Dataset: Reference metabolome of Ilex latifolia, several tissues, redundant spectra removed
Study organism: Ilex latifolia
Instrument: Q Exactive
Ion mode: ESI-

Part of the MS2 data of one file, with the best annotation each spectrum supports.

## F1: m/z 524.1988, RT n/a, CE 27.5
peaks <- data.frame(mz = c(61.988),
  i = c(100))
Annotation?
Formula only (level 4): ion C21H34NO14-; adduct uncertain.

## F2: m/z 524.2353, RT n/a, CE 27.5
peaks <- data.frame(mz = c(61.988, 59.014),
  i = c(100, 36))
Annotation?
Formula only (level 4): ion C22H38NO13-; adduct uncertain.
Peaks: m/z 59.014 C2H3O2-

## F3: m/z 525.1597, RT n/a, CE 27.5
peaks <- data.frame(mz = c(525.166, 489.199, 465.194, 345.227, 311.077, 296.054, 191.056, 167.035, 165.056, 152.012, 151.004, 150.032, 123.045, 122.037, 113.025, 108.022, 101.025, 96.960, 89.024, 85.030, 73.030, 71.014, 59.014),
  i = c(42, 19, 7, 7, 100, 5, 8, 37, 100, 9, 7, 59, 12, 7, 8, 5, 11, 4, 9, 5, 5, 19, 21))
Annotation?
Ion C24H29O13-, likely [M-H]- of C24H30O13; structure open. Confidence 0.95.
Peaks: m/z 59.014 C2H3O2- | m/z 71.014 C3H3O2- | m/z 73.030 C3H5O2- | m/z 85.030 C4H5O2- | m/z 89.024 C3H5O3- | m/z 101.025 C4H5O3- | m/z 113.025 C5H5O3- | m/z 123.045 C7H7O2- | m/z 150.032 C8H6O3-• | m/z 165.056 C9H9O3- | m/z 167.035 C8H7O4- | m/z 191.056 C7H11O6- | m/z 311.077 C14H15O8- | m/z 525.166 C24H29O13- precursor

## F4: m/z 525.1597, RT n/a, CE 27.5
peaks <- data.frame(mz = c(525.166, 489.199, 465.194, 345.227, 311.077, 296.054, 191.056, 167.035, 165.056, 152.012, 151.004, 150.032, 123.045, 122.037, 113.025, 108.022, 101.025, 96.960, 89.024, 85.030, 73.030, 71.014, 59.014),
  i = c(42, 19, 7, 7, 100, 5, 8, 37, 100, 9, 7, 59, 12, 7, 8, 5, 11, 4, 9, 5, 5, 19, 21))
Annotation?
Ion C24H29O13-, likely [M-H]- of C24H30O13; structure open. Confidence 0.95.
Peaks: m/z 59.014 C2H3O2- | m/z 71.014 C3H3O2- | m/z 73.030 C3H5O2- | m/z 85.030 C4H5O2- | m/z 89.024 C3H5O3- | m/z 101.025 C4H5O3- | m/z 113.025 C5H5O3- | m/z 123.045 C7H7O2- | m/z 150.032 C8H6O3-• | m/z 165.056 C9H9O3- | m/z 167.035 C8H7O4- | m/z 191.056 C7H11O6- | m/z 311.077 C14H15O8- | m/z 525.166 C24H29O13- precursor

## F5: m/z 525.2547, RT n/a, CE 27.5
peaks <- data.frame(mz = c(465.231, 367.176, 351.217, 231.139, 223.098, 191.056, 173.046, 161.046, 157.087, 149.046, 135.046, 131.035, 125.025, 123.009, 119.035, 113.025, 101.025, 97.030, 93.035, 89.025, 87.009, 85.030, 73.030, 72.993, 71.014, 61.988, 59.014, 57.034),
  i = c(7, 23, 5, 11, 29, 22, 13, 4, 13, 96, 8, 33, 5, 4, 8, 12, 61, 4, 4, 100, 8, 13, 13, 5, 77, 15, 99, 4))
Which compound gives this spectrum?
Ion formula C23H41O13-; adduct and structure open. Likely class: Fatty Acyls. Confidence 1.00.
Peaks: m/z 57.034 C3H5O- | m/z 59.014 C2H3O2- | m/z 71.014 C3H3O2- | m/z 72.993 C2HO3- | m/z 73.030 C3H5O2- | m/z 85.030 C4H5O2- | m/z 87.009 C3H3O3- | m/z 89.025 C3H5O3- | m/z 93.035 C6H5O- | m/z 97.030 C5H5O2- | m/z 101.025 C4H5O3- | m/z 113.025 C5H5O3- | m/z 119.035 C4H7O4- | m/z 125.025 C6H5O3- | m/z 131.035 C5H7O4- | m/z 135.046 C8H7O2- | m/z 149.046 C5H9O5- | m/z 157.087 C8H13O3- | m/z 161.046 C6H9O5- | m/z 173.046 C7H9O5- | m/z 191.056 C7H11O6- | m/z 223.098 C12H15O4- | m/z 231.139 C15H19O2-

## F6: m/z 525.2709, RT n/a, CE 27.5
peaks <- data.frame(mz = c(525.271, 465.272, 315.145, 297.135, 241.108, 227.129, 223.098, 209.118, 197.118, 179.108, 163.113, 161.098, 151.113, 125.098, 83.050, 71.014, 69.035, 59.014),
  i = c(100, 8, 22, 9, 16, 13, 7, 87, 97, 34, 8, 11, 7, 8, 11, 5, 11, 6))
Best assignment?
Ion formula C27H41O10-; adduct and structure open. Confidence 1.00.
Peaks: m/z 59.014 C2H3O2- | m/z 69.035 C4H5O- | m/z 71.014 C3H3O2- | m/z 83.050 C5H7O- | m/z 125.098 C8H13O- | m/z 151.113 C10H15O- | m/z 161.098 C11H13O- | m/z 163.113 C11H15O- | m/z 179.108 C11H15O2- | m/z 197.118 C11H17O3- | m/z 209.118 C12H17O3- | m/z 223.098 C12H15O4- | m/z 227.129 C12H19O4- | m/z 241.108 C12H17O5- | m/z 297.135 C15H21O6- | m/z 315.145 C15H23O7- | m/z 525.271 C27H41O10- precursor

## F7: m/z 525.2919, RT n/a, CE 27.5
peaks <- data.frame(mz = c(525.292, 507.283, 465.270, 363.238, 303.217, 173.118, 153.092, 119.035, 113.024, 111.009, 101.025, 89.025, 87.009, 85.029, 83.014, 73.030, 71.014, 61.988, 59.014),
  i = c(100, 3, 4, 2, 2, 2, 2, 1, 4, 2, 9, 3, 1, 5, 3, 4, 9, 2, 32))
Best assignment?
Ion formula C24H45O12-; adduct and structure open. Confidence 1.00.
Peaks: m/z 59.014 C2H3O2- | m/z 71.014 C3H3O2- | m/z 73.030 C3H5O2- | m/z 83.014 C4H3O2- | m/z 85.029 C4H5O2- | m/z 87.009 C3H3O3- | m/z 89.025 C3H5O3- | m/z 101.025 C4H5O3- | m/z 111.009 C5H3O3- | m/z 113.024 C5H5O3- | m/z 119.035 C4H7O4- | m/z 153.092 C9H13O2- | m/z 173.118 C9H17O3- | m/z 303.217 C16H31O5- | m/z 507.283 C24H43O11- (loss of H2O) | m/z 525.292 C24H45O12- precursor

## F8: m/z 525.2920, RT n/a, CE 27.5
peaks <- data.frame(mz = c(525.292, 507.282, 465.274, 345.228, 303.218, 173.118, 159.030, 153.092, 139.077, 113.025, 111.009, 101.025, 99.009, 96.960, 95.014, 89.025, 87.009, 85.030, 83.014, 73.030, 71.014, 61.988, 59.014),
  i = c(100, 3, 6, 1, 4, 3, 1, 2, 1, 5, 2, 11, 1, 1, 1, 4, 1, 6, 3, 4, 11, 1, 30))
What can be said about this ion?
Ion formula C24H45O12-; adduct and structure open. Confidence 1.00.
Peaks: m/z 59.014 C2H3O2- | m/z 71.014 C3H3O2- | m/z 73.030 C3H5O2- | m/z 83.014 C4H3O2- | m/z 85.030 C4H5O2- | m/z 87.009 C3H3O3- | m/z 89.025 C3H5O3- | m/z 95.014 C5H3O2- | m/z 99.009 C4H3O3- | m/z 101.025 C4H5O3- | m/z 111.009 C5H3O3- | m/z 113.025 C5H5O3- | m/z 139.077 C8H11O2- | m/z 153.092 C9H13O2- | m/z 159.030 C6H7O5- | m/z 173.118 C9H17O3- | m/z 303.218 C16H31O5- | m/z 507.282 C24H43O11- (loss of H2O) | m/z 525.292 C24H45O12- precursor

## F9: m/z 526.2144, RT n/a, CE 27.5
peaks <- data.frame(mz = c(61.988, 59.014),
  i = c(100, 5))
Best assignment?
Formula only (level 4): ion C21H36NO14-; adduct uncertain.
Peaks: m/z 59.014 C2H3O2-

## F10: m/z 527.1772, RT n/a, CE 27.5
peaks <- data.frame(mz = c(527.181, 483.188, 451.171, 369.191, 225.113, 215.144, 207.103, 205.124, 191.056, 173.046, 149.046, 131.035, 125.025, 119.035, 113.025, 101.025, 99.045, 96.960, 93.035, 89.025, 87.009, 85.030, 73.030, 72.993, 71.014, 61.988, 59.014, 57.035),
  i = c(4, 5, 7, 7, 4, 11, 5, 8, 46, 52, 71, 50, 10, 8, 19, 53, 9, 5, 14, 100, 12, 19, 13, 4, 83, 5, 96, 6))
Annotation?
Ion formula probably C24H31O13-. Confidence 0.89.
Peaks: m/z 57.035 C3H5O- | m/z 59.014 C2H3O2- | m/z 71.014 C3H3O2- | m/z 72.993 C2HO3- | m/z 73.030 C3H5O2- | m/z 85.030 C4H5O2- | m/z 87.009 C3H3O3- | m/z 89.025 C3H5O3- | m/z 93.035 C6H5O- | m/z 99.045 C5H7O2- | m/z 101.025 C4H5O3- | m/z 113.025 C5H5O3- | m/z 119.035 C4H7O4- | m/z 125.025 C6H5O3- | m/z 131.035 C5H7O4- | m/z 149.046 C5H9O5- | m/z 173.046 C7H9O5- | m/z 191.056 C7H11O6- | m/z 205.124 C13H17O2- | m/z 207.103 C12H15O3- | m/z 215.144 C15H19O- | m/z 225.113 C12H17O4- | m/z 483.188 C23H31O11- (loss of CO2) | m/z 527.181 C24H31O13- precursor

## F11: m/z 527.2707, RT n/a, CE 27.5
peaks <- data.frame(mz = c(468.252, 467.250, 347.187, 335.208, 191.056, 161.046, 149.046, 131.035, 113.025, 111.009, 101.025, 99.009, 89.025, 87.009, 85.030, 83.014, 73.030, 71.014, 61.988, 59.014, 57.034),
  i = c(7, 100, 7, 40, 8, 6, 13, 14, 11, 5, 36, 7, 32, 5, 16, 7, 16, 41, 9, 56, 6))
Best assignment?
Ion C23H43O13-, likely [M+CH3COO]- of C21H40O11; structure open. Likely class: Fatty Acyls. Confidence 0.95.
Peaks: m/z 57.034 C3H5O- | m/z 59.014 C2H3O2- | m/z 71.014 C3H3O2- | m/z 73.030 C3H5O2- | m/z 83.014 C4H3O2- | m/z 85.030 C4H5O2- | m/z 87.009 C3H3O3- | m/z 89.025 C3H5O3- | m/z 99.009 C4H3O3- | m/z 101.025 C4H5O3- | m/z 111.009 C5H3O3- | m/z 113.025 C5H5O3- | m/z 131.035 C5H7O4- | m/z 149.046 C5H9O5- | m/z 161.046 C6H9O5- | m/z 191.056 C7H11O6- | m/z 335.208 C16H31O7- | m/z 347.187 C20H27O5- | m/z 467.250 C21H39O11- (loss of C2H4O2)

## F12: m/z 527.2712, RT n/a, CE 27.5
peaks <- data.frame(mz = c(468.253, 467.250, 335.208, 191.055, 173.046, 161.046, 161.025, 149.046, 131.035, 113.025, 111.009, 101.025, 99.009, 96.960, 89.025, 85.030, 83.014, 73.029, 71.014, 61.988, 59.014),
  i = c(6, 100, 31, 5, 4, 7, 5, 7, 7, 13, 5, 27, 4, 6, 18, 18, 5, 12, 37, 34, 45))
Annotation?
Ion formula C23H43O13-; adduct and structure open. Likely class: Fatty Acyls. Confidence 1.00.
Peaks: m/z 59.014 C2H3O2- | m/z 71.014 C3H3O2- | m/z 73.029 C3H5O2- | m/z 83.014 C4H3O2- | m/z 85.030 C4H5O2- | m/z 89.025 C3H5O3- | m/z 99.009 C4H3O3- | m/z 101.025 C4H5O3- | m/z 111.009 C5H3O3- | m/z 113.025 C5H5O3- | m/z 131.035 C5H7O4- | m/z 149.046 C5H9O5- | m/z 161.025 C9H5O3- | m/z 161.046 C6H9O5- | m/z 173.046 C7H9O5- | m/z 335.208 C16H31O7- | m/z 467.250 C21H39O11- (loss of C2H4O2)

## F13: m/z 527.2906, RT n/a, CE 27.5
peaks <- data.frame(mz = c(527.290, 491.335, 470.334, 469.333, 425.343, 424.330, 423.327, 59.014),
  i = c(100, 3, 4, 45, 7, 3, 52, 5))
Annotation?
Unassigned.

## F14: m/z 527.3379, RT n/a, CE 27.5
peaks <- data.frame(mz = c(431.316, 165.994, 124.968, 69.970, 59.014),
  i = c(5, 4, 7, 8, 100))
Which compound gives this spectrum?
Ion formula C32H47O6-; adduct and structure open. Confidence 0.98.
Chance of each structure for C32H48O6 [M-H]-: Gloeophyllin D, C=C(CCC(C)C1CCC2C3=C(CC(OC(C)=O)C21C)C1(C)CCC(O)C(C)(C(=O)O)C1CC3=O)C(C)C 0.12 | not listed 0.88
Peaks: m/z 59.014 C2H3O2-

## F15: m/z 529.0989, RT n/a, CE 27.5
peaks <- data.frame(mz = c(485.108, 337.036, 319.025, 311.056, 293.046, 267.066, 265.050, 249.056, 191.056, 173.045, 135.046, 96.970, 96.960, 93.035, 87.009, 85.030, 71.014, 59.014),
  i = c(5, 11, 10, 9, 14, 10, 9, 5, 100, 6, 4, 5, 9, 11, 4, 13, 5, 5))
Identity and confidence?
Ion C25H21O13-, likely [M-H]- of C25H22O13; structure open. Confidence 0.99.
Peaks: m/z 59.014 C2H3O2- | m/z 71.014 C3H3O2- | m/z 85.030 C4H5O2- | m/z 87.009 C3H3O3- | m/z 93.035 C6H5O- | m/z 135.046 C8H7O2- | m/z 173.045 C7H9O5- | m/z 191.056 C7H11O6- | m/z 249.056 C16H9O3- | m/z 267.066 C16H11O4- | m/z 293.046 C17H9O5-

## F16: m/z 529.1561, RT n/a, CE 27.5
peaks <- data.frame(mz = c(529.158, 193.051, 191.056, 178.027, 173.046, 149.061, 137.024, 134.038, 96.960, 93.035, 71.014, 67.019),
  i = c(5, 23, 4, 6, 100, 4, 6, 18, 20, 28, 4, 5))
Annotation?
Ion C23H29O14-, likely [M-H]- of C23H30O14; structure open. Confidence 0.99.
Chance of each structure for C23H30O14 [M-H]-: COc1cc(C=CC(=O)OC2C(O)CC(O)(C(=O)O)CC2O)ccc1OC1OC(CO)C(O)C(O)C1O (in silico) 0.13 | COc1cc(C=CC(=O)OC2CC(O)(C(=O)O)CC(O)C2O)ccc1OC1OC(CO)C(O)C(O)C1O 0.07 | not listed 0.80
Peaks: m/z 67.019 C4H3O- | m/z 71.014 C3H3O2- | m/z 93.035 C6H5O- | m/z 134.038 C8H6O2-• | m/z 137.024 C7H5O3- | m/z 149.061 C9H9O2- | m/z 173.046 C7H9O5- | m/z 191.056 C7H11O6- | m/z 193.051 C10H9O4- | m/z 529.158 C23H29O14- precursor

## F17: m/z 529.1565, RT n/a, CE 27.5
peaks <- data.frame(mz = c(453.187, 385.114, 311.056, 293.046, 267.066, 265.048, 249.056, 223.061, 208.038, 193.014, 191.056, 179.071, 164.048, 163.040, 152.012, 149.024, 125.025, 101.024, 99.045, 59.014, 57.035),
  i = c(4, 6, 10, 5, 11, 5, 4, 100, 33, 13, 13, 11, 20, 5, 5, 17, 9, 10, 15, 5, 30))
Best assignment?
Ion C23H29O14-, likely [M-H]- of C23H30O14; structure open. Likely class: Saccharolipids. Confidence 0.97.
Chance of each structure for C23H30O14 [M-H]-: COc1cc(C=CC(=O)O)cc(OC)c1OC1OC(COC(=O)CC(C)(O)CC(=O)O)C(O)C(O)C1O (in silico) 0.15 | not listed 0.85
Peaks: m/z 57.035 C3H5O- | m/z 59.014 C2H3O2- | m/z 99.045 C5H7O2- | m/z 101.024 C4H5O3- | m/z 125.025 C6H5O3- | m/z 149.024 C8H5O3- | m/z 163.040 C9H7O3- | m/z 164.048 C9H8O3-• | m/z 179.071 C10H11O3- | m/z 191.056 C7H11O6- | m/z 193.014 C9H5O5- | m/z 208.038 C10H8O5-• | m/z 223.061 C11H11O5- | m/z 249.056 C16H9O3- | m/z 267.066 C16H11O4- | m/z 385.114 C17H21O10-

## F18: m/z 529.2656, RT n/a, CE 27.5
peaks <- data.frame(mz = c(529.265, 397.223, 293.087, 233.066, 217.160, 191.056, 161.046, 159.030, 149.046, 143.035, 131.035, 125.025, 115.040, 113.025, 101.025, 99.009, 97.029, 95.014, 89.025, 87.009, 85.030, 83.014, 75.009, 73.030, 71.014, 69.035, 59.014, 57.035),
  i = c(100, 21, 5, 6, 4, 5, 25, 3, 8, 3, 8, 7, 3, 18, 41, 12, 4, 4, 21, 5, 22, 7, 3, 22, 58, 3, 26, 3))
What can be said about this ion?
Ion formula C26H41O11-; adduct and structure open. Likely class: Prenol lipids. Confidence 1.00.
Peaks: m/z 57.035 C3H5O- | m/z 59.014 C2H3O2- | m/z 69.035 C4H5O- | m/z 71.014 C3H3O2- | m/z 73.030 C3H5O2- | m/z 75.009 C2H3O3- | m/z 83.014 C4H3O2- | m/z 85.030 C4H5O2- | m/z 87.009 C3H3O3- | m/z 89.025 C3H5O3- | m/z 95.014 C5H3O2- | m/z 97.029 C5H5O2- | m/z 99.009 C4H3O3- | m/z 101.025 C4H5O3- | m/z 113.025 C5H5O3- | m/z 115.040 C5H7O3- | m/z 125.025 C6H5O3- | m/z 131.035 C5H7O4- | m/z 143.035 C6H7O4- | m/z 149.046 C5H9O5- | m/z 159.030 C6H7O5- | m/z 161.046 C6H9O5- | m/z 191.056 C7H11O6- | m/z 217.160 C15H21O- | m/z 233.066 C9H13O7- | m/z 397.223 C21H33O7- | m/z 529.265 C26H41O11- precursor

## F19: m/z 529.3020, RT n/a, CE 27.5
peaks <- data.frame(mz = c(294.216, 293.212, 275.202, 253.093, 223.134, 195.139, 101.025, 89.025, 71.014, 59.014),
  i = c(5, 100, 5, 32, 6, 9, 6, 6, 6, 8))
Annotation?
Ion formula C27H45O10-; adduct and structure open. Likely class: Fatty Acyls. Confidence 1.00.
Peaks: m/z 59.014 C2H3O2- | m/z 71.014 C3H3O2- | m/z 89.025 C3H5O3- | m/z 101.025 C4H5O3- | m/z 195.139 C12H19O2- | m/z 223.134 C13H19O3- | m/z 253.093 C9H17O8- | m/z 275.202 C18H27O2- | m/z 293.212 C18H29O3-

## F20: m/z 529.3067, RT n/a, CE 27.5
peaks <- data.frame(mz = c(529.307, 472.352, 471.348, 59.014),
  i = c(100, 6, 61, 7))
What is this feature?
Unassigned.

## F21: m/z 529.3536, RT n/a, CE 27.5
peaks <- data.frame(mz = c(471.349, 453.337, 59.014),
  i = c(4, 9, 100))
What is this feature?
Ion C32H49O6-, likely [M-H]- of C32H50O6; structure open. Confidence 0.99.
Peaks: m/z 59.014 C2H3O2- | m/z 471.349 C30H47O4- (loss of C2H2O2)

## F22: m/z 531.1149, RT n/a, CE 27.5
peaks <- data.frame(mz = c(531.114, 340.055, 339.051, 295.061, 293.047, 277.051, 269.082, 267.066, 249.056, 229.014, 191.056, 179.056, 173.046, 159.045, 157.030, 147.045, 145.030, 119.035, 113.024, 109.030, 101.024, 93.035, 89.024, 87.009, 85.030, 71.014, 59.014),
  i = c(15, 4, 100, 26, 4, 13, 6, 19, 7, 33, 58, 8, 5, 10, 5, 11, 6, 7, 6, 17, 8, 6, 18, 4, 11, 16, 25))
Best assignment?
Ion formula C25H23O13-; adduct and structure open. Confidence 0.99.
Peaks: m/z 59.014 C2H3O2- | m/z 71.014 C3H3O2- | m/z 85.030 C4H5O2- | m/z 87.009 C3H3O3- | m/z 89.024 C3H5O3- | m/z 93.035 C6H5O- | m/z 101.024 C4H5O3- | m/z 109.030 C6H5O2- | m/z 113.024 C5H5O3- | m/z 119.035 C4H7O4- | m/z 145.030 C9H5O2- | m/z 147.045 C9H7O2- | m/z 159.045 C10H7O2- | m/z 173.046 C7H9O5- | m/z 179.056 C6H11O6- | m/z 191.056 C7H11O6- | m/z 249.056 C16H9O3- | m/z 267.066 C16H11O4- | m/z 269.082 C16H13O4- | m/z 277.051 C17H9O4- | m/z 293.047 C17H9O5- | m/z 295.061 C17H11O5- | m/z 339.051 C18H11O7- | m/z 531.114 C25H23O13- precursor
